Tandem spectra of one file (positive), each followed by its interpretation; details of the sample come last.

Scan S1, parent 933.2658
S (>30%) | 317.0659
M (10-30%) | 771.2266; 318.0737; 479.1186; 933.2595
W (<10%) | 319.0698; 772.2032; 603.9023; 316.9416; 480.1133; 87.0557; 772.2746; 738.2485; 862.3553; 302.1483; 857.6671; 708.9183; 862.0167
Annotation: Ion formula C43H49O23+; adduct and structure open. (p = 0.99). Retention 5.0 min.
Peak assignments: 933.2595 = precursor; 771.2266 = C41H39O15+ loss of C2H10O8; 479.1186 = C22H23O12+; 318.0737 = C16H14O7+•; 317.0659 = C16H13O7+

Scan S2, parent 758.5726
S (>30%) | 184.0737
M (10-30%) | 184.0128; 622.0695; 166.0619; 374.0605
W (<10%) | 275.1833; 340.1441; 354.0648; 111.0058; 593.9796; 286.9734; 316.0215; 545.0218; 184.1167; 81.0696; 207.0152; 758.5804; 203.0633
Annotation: Level 3: PC 34:2 | C42H80NO8P | [M+H]+. Retention 9.5 min.
Peak assignments: 275.1833 = C14H27O5+; 184.0737 = C5H15NO4P+; 166.0619 = C5H13NO3P+; 81.0696 = C6H9+

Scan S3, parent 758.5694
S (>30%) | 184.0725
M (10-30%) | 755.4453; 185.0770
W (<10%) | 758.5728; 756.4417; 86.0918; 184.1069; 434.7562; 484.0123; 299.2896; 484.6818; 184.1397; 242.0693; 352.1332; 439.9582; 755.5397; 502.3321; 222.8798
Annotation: Level 3: PC 34:2 | C42H80NO8P | [M+H]+. Retention 10.0 min.
Peak assignments: 758.5728 = precursor; 184.0725 = C5H15NO4P+

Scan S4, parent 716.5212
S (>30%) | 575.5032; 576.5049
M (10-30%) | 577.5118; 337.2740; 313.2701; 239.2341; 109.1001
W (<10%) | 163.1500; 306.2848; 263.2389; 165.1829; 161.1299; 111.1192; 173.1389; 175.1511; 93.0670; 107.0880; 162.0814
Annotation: Level 3: PE 34:2 | C39H74NO8P | [M+H]+. Retention 11.8 min.
Peak assignments: 575.5032 = C37H67O4+ loss of C2H8NO4P; 337.2740 = C21H37O3+; 109.1001 = C8H13+

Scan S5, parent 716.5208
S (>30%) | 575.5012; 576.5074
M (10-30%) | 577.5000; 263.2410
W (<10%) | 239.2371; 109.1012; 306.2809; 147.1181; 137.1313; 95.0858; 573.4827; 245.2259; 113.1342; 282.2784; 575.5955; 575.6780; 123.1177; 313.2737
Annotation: phosphatidylethanolamine; PE 34:2; C39H74NO8P; [M+H]+. Retention 12.4 min.
Peak assignments: 575.5012 = C37H67O4+ loss of C2H8NO4P; 306.2809 = C20H36NO+; 282.2784 = C18H36NO+; 245.2259 = C18H29+; 239.2371 = C16H31O+; 137.1313 = C10H17+; 123.1177 = C9H15+; 109.1012 = C8H13+; 95.0858 = C7H11+

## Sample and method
MS platform: maXis Impact
Method: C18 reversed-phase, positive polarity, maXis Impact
Run type: blank
Data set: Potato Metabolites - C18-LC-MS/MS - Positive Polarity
